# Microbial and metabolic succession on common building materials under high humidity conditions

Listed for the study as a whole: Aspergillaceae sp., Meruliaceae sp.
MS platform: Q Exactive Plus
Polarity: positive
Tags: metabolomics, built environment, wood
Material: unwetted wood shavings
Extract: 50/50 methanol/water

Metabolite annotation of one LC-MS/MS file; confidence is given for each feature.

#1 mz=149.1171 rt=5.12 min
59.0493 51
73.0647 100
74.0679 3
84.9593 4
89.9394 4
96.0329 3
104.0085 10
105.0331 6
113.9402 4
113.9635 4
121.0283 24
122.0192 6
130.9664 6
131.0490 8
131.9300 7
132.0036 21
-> Likely formula C7H16O3 ([M+H]+, ion C7H17O3+). Class: Organooxygen compounds.

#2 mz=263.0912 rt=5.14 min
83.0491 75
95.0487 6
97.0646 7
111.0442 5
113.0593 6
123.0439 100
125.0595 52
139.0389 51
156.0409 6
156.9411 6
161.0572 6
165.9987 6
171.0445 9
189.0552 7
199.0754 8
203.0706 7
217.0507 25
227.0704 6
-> Likely formula C14H14O5 ([M+H]+, ion C14H15O5+). Class: Benzene and substituted derivatives.
Chance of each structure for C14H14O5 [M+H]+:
violaceol i, Cc1cc(O)c(O)c(Oc2cc(C)cc(O)c2O)c1 (0.19)
violaceol-II, Cc1cc(O)c(Oc2cc(C)cc(O)c2O)c(O)c1 (0.14)
other (0.67)

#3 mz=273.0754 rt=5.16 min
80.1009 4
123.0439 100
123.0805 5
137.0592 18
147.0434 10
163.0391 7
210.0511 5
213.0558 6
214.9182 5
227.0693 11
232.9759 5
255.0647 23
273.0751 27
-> Likely formula C15H12O5 ([M+H]+, ion C15H13O5+).

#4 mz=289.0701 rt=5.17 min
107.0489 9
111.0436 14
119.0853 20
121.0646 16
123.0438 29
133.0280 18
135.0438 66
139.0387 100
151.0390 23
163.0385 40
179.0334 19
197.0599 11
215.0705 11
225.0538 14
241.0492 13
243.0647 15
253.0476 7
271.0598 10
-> Likely formula C15H12O6 ([M+H]+, ion C15H13O6+).
Chance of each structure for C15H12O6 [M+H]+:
O=C1c2cc(O)c(O)cc2OCC1c1ccc(O)c(O)c1 (in silico) (0.06)
O=C1c2ccc(O)cc2OCC1c1cc(O)c(O)c(O)c1 (0.05)
O=C1c2cc(O)cc(O)c2OCC1c1ccc(O)c(O)c1 (0.03)
other (0.86)

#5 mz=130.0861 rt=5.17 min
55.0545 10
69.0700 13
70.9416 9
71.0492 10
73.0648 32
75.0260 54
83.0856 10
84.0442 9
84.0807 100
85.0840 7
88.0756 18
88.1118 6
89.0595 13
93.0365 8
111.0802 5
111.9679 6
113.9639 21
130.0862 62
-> Likely formula C6H11NO2 ([M+H]+, ion C6H12NO2+).

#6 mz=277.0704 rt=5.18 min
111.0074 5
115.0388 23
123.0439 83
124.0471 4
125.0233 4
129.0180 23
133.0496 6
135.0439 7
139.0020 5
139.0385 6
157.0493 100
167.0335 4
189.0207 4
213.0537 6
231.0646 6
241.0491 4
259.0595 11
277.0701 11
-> Likely formula C14H12O6 ([M+H]+, ion C14H13O6+).

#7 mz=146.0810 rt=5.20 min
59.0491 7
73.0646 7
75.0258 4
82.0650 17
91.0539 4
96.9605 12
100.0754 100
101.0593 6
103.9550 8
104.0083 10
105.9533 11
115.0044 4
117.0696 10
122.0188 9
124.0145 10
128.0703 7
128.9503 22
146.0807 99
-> Likely formula C6H11NO3 ([M+H]+, ion C6H12NO3+). Class: Carboxylic acids and derivatives.

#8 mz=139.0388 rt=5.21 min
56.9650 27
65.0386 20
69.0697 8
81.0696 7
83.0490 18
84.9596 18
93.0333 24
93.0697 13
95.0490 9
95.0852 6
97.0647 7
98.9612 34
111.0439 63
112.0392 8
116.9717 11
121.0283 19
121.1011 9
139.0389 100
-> The ion is C7H7O3+.

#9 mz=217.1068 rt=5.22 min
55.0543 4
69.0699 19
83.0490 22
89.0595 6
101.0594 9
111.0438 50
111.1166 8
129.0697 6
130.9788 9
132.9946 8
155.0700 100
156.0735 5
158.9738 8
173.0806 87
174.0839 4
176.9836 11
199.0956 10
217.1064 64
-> The ion is C10H17O5+.

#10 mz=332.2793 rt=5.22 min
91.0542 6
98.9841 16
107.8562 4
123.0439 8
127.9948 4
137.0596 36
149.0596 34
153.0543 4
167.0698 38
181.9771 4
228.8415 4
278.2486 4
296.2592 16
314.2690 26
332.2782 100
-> Level 4: C18H37NO4 | [M+H]+.

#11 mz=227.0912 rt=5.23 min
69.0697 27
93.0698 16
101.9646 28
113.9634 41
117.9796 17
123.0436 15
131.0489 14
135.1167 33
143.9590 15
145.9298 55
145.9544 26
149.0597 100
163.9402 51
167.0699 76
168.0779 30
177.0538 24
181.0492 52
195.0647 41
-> The ion is C11H15O5+.
Chance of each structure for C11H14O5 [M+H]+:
Genipin, COC(=O)C1=COC(O)C2C(CO)=CCC12 (0.25)
COC(=O)C1COC(=O)C2=C(C)CC(O)C21 (0.07)
COC(=O)C1=COC(O)C2C1CC1OC12C (0.07)
other (0.61)

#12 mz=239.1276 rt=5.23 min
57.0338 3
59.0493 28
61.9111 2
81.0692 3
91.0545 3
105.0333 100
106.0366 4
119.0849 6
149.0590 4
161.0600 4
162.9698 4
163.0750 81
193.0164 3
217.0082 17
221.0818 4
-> Likely formula C13H18O4 ([M+H]+, ion C13H19O4+).
Chance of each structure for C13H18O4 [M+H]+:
2-[2-(2-methoxyethoxy)ethoxy]-1-phenylethanone, COCCOCCOCC(=O)c1ccccc1 (0.14)
1-(2-hydroxypropoxy)propan-2-yl benzoate, CC(O)COCC(C)OC(=O)c1ccccc1 (0.09)
other (0.77)

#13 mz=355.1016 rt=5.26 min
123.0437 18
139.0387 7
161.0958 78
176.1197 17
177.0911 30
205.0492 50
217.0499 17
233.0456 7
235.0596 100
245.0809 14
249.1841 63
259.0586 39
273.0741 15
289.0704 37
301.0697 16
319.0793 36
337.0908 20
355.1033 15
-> Likely formula C16H18O9 ([M+H]+, ion C16H19O9+).
Chance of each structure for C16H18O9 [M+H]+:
Biflorin, Cc1cc(=O)c2c(O)c(C3OC(CO)C(O)C(O)C3O)c(O)cc2o1 (0.29)
Isobiflorin, Cc1cc(=O)c2c(O)cc(O)c(C3OC(CO)C(O)C(O)C3O)c2o1 (0.08)
other (0.63)

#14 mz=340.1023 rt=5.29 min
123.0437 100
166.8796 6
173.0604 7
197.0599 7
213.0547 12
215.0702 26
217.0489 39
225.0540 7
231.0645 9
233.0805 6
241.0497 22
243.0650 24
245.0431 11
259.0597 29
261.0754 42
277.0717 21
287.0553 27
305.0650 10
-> Likely formula C15H14O8 ([M+NH4]+, ion C15H18NO8+).

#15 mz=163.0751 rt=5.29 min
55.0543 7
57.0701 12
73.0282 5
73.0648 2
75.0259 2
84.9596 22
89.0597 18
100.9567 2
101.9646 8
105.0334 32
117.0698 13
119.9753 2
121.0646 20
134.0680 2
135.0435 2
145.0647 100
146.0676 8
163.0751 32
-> The ion is C10H11O2+. May be an in-source fragment.

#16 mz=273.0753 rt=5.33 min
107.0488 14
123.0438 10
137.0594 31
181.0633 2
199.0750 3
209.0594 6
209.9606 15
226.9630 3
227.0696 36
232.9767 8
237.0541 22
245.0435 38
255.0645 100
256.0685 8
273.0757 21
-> The ion is C15H13O5+.

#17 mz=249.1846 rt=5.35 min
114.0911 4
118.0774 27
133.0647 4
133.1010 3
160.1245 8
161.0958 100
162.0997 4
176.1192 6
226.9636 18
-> The ion is C16H25O2+. May be an in-source fragment.

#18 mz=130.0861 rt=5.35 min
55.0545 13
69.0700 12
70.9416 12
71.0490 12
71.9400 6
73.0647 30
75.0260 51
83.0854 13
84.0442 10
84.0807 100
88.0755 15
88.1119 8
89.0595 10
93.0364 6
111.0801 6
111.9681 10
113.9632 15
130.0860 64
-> Likely formula C6H11NO2 ([M+H]+, ion C6H12NO2+).

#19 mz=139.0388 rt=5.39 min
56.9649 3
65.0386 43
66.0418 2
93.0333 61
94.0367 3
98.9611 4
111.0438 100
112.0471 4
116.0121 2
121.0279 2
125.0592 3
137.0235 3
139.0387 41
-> The ion is C7H7O3+.

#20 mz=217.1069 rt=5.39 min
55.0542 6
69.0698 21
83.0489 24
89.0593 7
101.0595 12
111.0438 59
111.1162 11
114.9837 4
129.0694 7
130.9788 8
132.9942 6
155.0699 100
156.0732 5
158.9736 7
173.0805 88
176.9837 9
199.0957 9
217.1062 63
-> The ion is C10H17O5+.

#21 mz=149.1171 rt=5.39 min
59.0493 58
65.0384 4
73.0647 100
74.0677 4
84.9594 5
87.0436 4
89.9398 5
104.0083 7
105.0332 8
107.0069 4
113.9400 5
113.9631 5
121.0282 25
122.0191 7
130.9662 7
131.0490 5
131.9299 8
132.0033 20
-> Likely formula C7H16O3 ([M+H]+, ion C7H17O3+). Class: Organooxygen compounds.

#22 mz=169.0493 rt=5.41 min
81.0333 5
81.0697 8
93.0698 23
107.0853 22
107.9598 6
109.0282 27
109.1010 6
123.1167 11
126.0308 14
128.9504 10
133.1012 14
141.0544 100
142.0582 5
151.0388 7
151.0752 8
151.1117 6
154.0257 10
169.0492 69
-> Likely formula C8H8O4 ([M+H]+, ion C8H9O4+).
Chance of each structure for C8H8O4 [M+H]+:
2,6-Dimethoxyquinone, COC1=CC(=O)C=C(OC)C1=O (0.16)
2,5-Dimethoxy-1,4-benzoquinone, COC1=CC(=O)C(OC)=CC1=O (0.10)
4,5-dimethoxycyclohexa-3,5-diene-1,2-dione, COC1=CC(=O)C(=O)C=C1OC (0.04)
3,5-dimethoxycyclohexa-3,5-diene-1,2-dione, COC1=CC(=O)C(=O)C(OC)=C1 (0.04)
other (0.66)

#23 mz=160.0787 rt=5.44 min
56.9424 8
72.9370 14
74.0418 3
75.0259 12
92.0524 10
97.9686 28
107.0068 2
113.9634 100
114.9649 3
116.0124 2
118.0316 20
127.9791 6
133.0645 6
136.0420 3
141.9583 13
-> No confident match or formula.

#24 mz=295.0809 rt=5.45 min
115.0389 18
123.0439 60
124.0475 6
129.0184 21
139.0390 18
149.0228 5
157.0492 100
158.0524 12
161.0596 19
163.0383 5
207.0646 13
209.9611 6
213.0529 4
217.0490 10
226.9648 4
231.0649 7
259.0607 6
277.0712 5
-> The ion is C14H15O7+.

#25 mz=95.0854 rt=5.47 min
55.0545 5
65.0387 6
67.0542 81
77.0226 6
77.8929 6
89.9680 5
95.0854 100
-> The ion is C7H11+.

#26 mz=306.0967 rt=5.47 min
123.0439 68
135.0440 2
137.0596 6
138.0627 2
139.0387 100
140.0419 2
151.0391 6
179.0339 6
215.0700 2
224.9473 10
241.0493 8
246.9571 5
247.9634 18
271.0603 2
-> The ion is C15H16NO6+.

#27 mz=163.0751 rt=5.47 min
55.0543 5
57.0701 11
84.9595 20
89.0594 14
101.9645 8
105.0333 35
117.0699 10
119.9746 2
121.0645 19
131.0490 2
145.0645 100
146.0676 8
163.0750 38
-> The ion is C10H11O2+.

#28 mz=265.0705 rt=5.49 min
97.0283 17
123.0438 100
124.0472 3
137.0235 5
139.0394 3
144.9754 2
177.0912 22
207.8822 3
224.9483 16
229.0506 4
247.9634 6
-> Ion formula probably C13H13O6+.

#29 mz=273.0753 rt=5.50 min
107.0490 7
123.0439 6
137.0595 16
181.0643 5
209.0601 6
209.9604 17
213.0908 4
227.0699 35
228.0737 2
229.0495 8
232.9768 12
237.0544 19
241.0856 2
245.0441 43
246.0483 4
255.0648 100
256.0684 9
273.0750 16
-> The ion is C15H13O5+.
